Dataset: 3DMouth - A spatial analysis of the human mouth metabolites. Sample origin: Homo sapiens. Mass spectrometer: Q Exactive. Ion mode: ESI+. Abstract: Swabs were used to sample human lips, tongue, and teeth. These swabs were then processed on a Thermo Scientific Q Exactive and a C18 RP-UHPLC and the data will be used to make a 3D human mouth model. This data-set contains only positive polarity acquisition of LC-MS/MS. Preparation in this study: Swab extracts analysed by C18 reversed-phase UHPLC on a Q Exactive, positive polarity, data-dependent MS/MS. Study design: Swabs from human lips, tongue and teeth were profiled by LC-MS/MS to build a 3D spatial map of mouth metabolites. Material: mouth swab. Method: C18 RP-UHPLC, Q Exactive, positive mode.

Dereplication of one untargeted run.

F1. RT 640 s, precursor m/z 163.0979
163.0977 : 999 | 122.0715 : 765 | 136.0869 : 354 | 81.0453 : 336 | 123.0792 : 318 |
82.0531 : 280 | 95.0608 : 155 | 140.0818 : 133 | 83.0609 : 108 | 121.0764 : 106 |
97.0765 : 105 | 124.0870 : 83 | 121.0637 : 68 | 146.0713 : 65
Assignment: Ion formula C8H11N4+; adduct and structure open.
Annotated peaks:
163.0977: C8H11N4+ (precursor)
146.0713: C8H8N3+ loss of NH3
136.0869: C7H10N3+ loss of HCN
124.0870: C6H10N3+ loss of C2HN
123.0792: C6H9N3+•
122.0715: C6H8N3+ loss of C2H3N
121.0764: C7H9N2+ loss of CH2N2
97.0765: C5H9N2+ loss of C3H2N2
95.0608: C5H7N2+ loss of C3H4N2
83.0609: C4H7N2+ loss of C4H4N2
81.0453: C4H5N2+ loss of C4H6N2

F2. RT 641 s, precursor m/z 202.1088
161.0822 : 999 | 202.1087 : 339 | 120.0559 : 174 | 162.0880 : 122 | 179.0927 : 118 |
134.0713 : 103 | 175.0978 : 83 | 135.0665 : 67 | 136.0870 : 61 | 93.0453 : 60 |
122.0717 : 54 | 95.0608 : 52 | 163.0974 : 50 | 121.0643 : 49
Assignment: Ion formula C10H12N5+; adduct and structure open.
Annotated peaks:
202.1087: C10H12N5+ (precursor)
175.0978: C9H11N4+ loss of HCN
163.0974: C8H11N4+ loss of C2HN
161.0822: C8H9N4+ loss of C2H3N
136.0870: C7H10N3+ loss of C3H2N2
135.0665: C6H7N4+ loss of C4H5N
134.0713: C7H8N3+ loss of C3H4N2
122.0717: C6H8N3+ loss of C4H4N2
120.0559: C6H6N3+ loss of C4H6N2
95.0608: C5H7N2+
93.0453: C5H5N2+

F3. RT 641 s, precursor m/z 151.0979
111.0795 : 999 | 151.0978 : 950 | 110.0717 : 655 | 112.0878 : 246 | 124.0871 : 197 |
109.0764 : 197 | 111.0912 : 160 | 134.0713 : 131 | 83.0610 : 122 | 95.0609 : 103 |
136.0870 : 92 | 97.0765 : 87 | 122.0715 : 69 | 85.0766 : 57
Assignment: Ion formula C7H11N4+; adduct and structure open.
Annotated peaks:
151.0978: C7H11N4+ (precursor)
134.0713: C7H8N3+ loss of NH3
124.0871: C6H10N3+ loss of HCN
122.0715: C6H8N3+ loss of CH3N
112.0878: C5H10N3+ loss of C2HN
111.0912: C6H11N2+ loss of CN2
110.0717: C5H8N3+ loss of C2H3N
109.0764: C6H9N2+ loss of CH2N2
97.0765: C5H9N2+ loss of C2H2N2
95.0609: C5H7N2+ loss of C2H4N2
85.0766: C4H9N2+ loss of C3H2N2
83.0610: C4H7N2+ loss of C3H4N2

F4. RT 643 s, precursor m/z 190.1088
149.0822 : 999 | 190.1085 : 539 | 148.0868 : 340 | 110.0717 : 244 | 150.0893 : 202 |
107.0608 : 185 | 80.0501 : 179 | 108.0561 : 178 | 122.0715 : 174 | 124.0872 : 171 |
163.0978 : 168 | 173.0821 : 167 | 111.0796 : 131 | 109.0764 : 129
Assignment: Ion formula C9H12N5+; adduct and structure open.
Annotated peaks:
190.1085: C9H12N5+ (precursor)
173.0821: C9H9N4+ loss of NH3
163.0978: C8H11N4+ loss of HCN
149.0822: C7H9N4+ loss of C2H3N
148.0868: C8H10N3+ loss of CH2N2
124.0872: C6H10N3+ loss of C3H2N2
122.0715: C6H8N3+ loss of C3H4N2
110.0717: C5H8N3+ loss of C4H4N2
109.0764: C6H9N2+ loss of C3H3N3
108.0561: C5H6N3+ loss of C4H6N2
107.0608: C6H7N2+ loss of C3H5N3
80.0501: C5H6N+

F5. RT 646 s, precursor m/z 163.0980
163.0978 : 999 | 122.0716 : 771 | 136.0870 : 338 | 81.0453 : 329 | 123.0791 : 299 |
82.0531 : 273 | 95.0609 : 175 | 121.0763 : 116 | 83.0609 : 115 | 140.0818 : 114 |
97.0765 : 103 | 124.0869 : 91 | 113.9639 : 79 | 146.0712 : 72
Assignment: Ion formula C8H11N4+; adduct and structure open.
Annotated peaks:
163.0978: C8H11N4+ (precursor)
146.0712: C8H8N3+ loss of NH3
136.0870: C7H10N3+ loss of HCN
124.0869: C6H10N3+ loss of C2HN
123.0791: C6H9N3+•
122.0716: C6H8N3+ loss of C2H3N
121.0763: C7H9N2+ loss of CH2N2
97.0765: C5H9N2+ loss of C3H2N2
95.0609: C5H7N2+ loss of C3H4N2
83.0609: C4H7N2+ loss of C4H4N2
81.0453: C4H5N2+ loss of C4H6N2

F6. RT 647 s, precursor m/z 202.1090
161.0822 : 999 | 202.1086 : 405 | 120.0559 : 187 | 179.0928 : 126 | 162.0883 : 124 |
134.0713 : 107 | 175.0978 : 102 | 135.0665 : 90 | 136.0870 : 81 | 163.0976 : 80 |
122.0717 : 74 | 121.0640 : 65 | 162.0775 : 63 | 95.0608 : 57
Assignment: Ion formula C10H12N5+; adduct and structure open.
Annotated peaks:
202.1086: C10H12N5+ (precursor)
175.0978: C9H11N4+ loss of HCN
163.0976: C8H11N4+ loss of C2HN
162.0775: C7H8N5+ loss of C3H4
161.0822: C8H9N4+ loss of C2H3N
136.0870: C7H10N3+ loss of C3H2N2
135.0665: C6H7N4+ loss of C4H5N
134.0713: C7H8N3+ loss of C3H4N2
122.0717: C6H8N3+ loss of C4H4N2
120.0559: C6H6N3+ loss of C4H6N2
95.0608: C5H7N2+

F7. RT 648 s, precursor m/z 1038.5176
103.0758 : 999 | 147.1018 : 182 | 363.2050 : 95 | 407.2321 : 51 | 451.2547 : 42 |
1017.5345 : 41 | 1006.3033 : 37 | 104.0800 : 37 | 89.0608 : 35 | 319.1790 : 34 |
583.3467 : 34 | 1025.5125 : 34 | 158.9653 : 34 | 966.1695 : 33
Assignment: Unassigned.

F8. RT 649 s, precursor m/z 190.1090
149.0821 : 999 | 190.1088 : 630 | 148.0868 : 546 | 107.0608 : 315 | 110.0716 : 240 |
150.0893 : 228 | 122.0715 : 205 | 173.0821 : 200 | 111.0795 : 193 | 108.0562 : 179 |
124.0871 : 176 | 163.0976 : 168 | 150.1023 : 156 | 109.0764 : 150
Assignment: Ion formula C9H12N5+; adduct and structure open.
Annotated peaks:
190.1088: C9H12N5+ (precursor)
173.0821: C9H9N4+ loss of NH3
163.0976: C8H11N4+ loss of HCN
150.1023: C8H12N3+ loss of CN2
149.0821: C7H9N4+ loss of C2H3N
148.0868: C8H10N3+ loss of CH2N2
124.0871: C6H10N3+ loss of C3H2N2
122.0715: C6H8N3+ loss of C3H4N2
110.0716: C5H8N3+ loss of C4H4N2
109.0764: C6H9N2+ loss of C3H3N3
108.0562: C5H6N3+ loss of C4H6N2
107.0608: C6H7N2+ loss of C3H5N3

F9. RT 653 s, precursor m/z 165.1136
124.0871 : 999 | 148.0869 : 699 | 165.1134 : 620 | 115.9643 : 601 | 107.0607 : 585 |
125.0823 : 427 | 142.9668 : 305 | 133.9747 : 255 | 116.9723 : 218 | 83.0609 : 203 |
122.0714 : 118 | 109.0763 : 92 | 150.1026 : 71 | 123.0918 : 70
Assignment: Ion formula C8H13N4+; adduct and structure open.
Annotated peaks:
165.1134: C8H13N4+ (precursor)
148.0869: C8H10N3+ loss of NH3
125.0823: C5H9N4+ loss of C3H4
124.0871: C6H10N3+ loss of C2H3N
123.0918: C7H11N2+ loss of CH2N2
122.0714: C6H8N3+ loss of C2H5N
109.0763: C6H9N2+ loss of C2H4N2
107.0607: C6H7N2+ loss of C2H6N2
83.0609: C4H7N2+ loss of C4H6N2

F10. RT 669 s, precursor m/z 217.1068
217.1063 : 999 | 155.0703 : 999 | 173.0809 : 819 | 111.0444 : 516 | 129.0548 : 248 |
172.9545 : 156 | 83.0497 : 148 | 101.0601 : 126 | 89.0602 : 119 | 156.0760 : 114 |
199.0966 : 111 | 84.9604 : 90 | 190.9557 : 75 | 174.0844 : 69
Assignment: Ion formula C10H17O5+; adduct and structure open.
Annotated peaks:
217.1063: C10H17O5+ (precursor)
199.0966: C10H15O4+ loss of H2O
173.0809: C8H13O4+ loss of C2H4O
129.0548: C6H9O3+ loss of C4H8O2
111.0444: C6H7O2+
101.0601: C5H9O2+
89.0602: C4H9O2+
83.0497: C5H7O+

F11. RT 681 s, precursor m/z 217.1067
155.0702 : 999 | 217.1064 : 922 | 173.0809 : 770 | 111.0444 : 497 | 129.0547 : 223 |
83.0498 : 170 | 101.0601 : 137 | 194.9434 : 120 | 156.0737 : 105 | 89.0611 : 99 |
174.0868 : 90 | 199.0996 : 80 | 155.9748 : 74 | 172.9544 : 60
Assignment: Ion formula C10H17O5+; adduct and structure open.
Annotated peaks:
217.1064: C10H17O5+ (precursor)
173.0809: C8H13O4+ loss of C2H4O
129.0547: C6H9O3+ loss of C4H8O2
111.0444: C6H7O2+
101.0601: C5H9O2+
83.0498: C5H7O+

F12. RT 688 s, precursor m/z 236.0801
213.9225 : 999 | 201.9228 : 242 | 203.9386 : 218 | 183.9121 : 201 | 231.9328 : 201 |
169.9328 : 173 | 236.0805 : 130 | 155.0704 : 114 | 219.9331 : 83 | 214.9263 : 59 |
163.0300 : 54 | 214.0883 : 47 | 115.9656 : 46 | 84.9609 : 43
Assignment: Unassigned.
